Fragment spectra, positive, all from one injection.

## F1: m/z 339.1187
85.0276: 4%, 118.0642: 5% <C8H8N+>, 146.0595: 5% <C9H8NO+>, 163.0865: 3%, 201.1022: 7% <C12H13N2O+>
209.0918: 21% <C10H13N2O3+>, 229.0970: 7% <C13H13N2O2+>, 247.1077: 100% <C13H15N2O3+ (loss of C2H4O4)>, 275.1028: 74% <C14H15N2O4+ (loss of CH2O2 + H2O)>, 293.1132: 6% <C14H17N2O5+ (loss of CH2O2)>
321.1087: 11% <C15H17N2O6+ (loss of H2O)>, 339.1202: 6% <C15H19N2O7+ precursor>
Assignment: Likely formula C15H18N2O7 ([M+H]+, ion C15H19N2O7+). Confidence 0.94. Retention 3.1 min.

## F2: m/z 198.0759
57.0333: 6% <C3H5O+>, 68.0492: 18% <C4H6N+>, 70.0649: 6% <C4H8N+>, 72.0806: 3%, 72.9367: 2%
79.0539: 10% <C6H7+>, 80.0492: 2%, 85.0281: 27% <C4H5O2+>, 92.0495: 2%, 93.0574: 3%
106.0648: 100% <C7H8N+ (loss of C2H4O4)>, 113.9633: 3%, 134.0599: 49% <C8H8NO+ (loss of CH2O2 + H2O)>, 152.0705: 14% <C8H10NO2+ (loss of CH2O2)>, 180.0656: 12% <C9H10NO3+ (loss of H2O)>
Assignment: Likely formula C9H11NO4 ([M+H]+, ion C9H12NO4+). Confidence 0.92. Retention 3.1 min.
Possible structures for C9H11NO4 [M+H]+ (probability): 2-pyrrol-1-ylpentanedioic acid, O=C(O)CCC(C(=O)O)n1cccc1 14%; not listed 86%

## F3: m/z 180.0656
55.0179: 6% <C3H3O+>, 55.9343: 6%, 57.0332: 6% <C3H5O+>, 68.0493: 14% <C4H6N+>, 79.0541: 15% <C6H7+>
80.0493: 5% <C5H6N+>, 85.0281: 19% <C4H5O2+ (loss of C5H5NO)>, 91.0537: 5% <C7H7+ (loss of C2H3NO3)>, 106.0648: 100% <C7H8N+ (loss of C2H2O3)>, 110.0598: 5% <C6H8NO+ (loss of C3H2O2)>
134.0598: 94% <C8H8NO+ (loss of CH2O2)>, 152.0703: 11% <C8H10NO2+ (loss of CO)>, 180.0655: 27% <C9H10NO3+ precursor>
Assignment: Ion formula C9H10NO3+; adduct and structure open. Confidence 1.00. Retention 3.2 min.
Possible structures (probability): 2-pyrrol-1-ylpentanedioic acid, O=C(O)CCC(C(=O)O)n1cccc1 as [M+H-H2O]+ 21%; 8-oxo-6,7-dihydro-5H-indolizine-5-carboxylic acid, O=C1CCC(C(=O)O)n2cccc21 as [M+H]+ 3%; not listed 76%

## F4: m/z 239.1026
55.9343: 8%, 70.0650: 4% <C4H8N+>, 89.0598: 11% <C4H9O2+>, 94.0287: 13% <C5H4NO+>, 98.0602: 4%
118.0213: 4%, 118.0652: 4% <C8H8N+>, 133.0760: 34% <C8H9N2+>, 147.0916: 87% <C9H11N2+ (loss of C2H4O4)>, 151.0868: 21% <C8H11N2O+ (loss of C3H4O3)>
161.0711: 20% <C9H9N2O+ (loss of C2H6O3)>, 175.0866: 16% <C10H11N2O+ (loss of CH2O2 + H2O)>, 179.0820: 8% <C9H11N2O2+ (loss of C2H4O2)>, 193.0974: 45% <C10H13N2O2+ (loss of CH2O2)>, 203.0816: 18% <C11H11N2O2+ (loss of 2 H2O)>
221.0925: 100% <C11H13N2O3+ (loss of H2O)>, 239.1014: 8% <C11H15N2O4+ precursor>
Assignment: Likely formula C11H14N2O4 ([M+H]+, ion C11H15N2O4+). Confidence 0.97. Retention 3.2 min.
Possible structures for C11H14N2O4 [M+H]+ (probability): 3-[5-(2-carboxyethyl)-6-methylpyrazin-2-yl]propanoic acid, Cc1nc(CCC(=O)O)cnc1CCC(=O)O 21%; O=C(O)CCCc1cnc(CCC(=O)O)cn1 (in silico) 7%; not listed 72%

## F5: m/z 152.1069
55.0176: 13% <C3H3O+ (loss of C6H11N)>, 55.0541: 13% <C4H7+ (loss of C5H7NO)>, 65.0383: 13% <C5H5+ (loss of C4H9NO)>, 67.0539: 95% <C5H7+ (loss of C4H7NO)>, 68.0493: 8% <C4H6N+ (loss of C5H8O)>
69.0696: 65% <C5H9+ (loss of C4H5NO)>, 69.9497: 12%, 77.0383: 9% <C6H5+ (loss of C3H9NO)>, 78.0335: 14% <C5H4N+ (loss of C4H10O)>, 79.0540: 44% <C6H7+ (loss of C3H7NO)>
81.0696: 19% <C6H9+ (loss of C3H5NO)>, 82.0651: 10% <C5H8N+ (loss of C4H6O)>, 84.0441: 9% <C4H6NO+ (loss of C5H8)>, 84.0805: 45% <C5H10N+ (loss of C4H4O)>, 91.0540: 50% <C7H7+ (loss of C2H7NO)>
93.0696: 31% <C7H9+ (loss of C2H5NO)>, 95.0489: 90% <C6H7O+ (loss of C3H7N)>, 96.0441: 21% <C5H6NO+ (loss of C4H8)>, 105.0700: 12% <C8H9+ (loss of CH5NO)>, 106.0650: 9% <C7H8N+ (loss of C2H6O)>
107.0488: 100% <C7H7O+ (loss of C2H7N)>, 107.0853: 44% <C8H11+ (loss of CH3NO)>, 109.0647: 11% <C7H9O+ (loss of C2H5N)>, 109.1009: 39% <C8H13+ (loss of HNCO)>, 110.0598: 51% <C6H8NO+ (loss of C3H6)>
124.0755: 9% <C7H10NO+ (loss of C2H4)>, 134.0598: 27%, 135.0801: 32% <C9H11O+ (loss of NH3)>
Assignment: Ion formula C9H14NO+; adduct and structure open. Confidence 0.99. Retention 3.2 min.

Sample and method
Sample origin: Amycolatopsis japonicum
Mass spectrometer: Orbitrap ID-X
Preparation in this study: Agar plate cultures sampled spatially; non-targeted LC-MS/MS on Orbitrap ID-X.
Genotype: EDDS gene deletion mutant
Setting: agar plate
Data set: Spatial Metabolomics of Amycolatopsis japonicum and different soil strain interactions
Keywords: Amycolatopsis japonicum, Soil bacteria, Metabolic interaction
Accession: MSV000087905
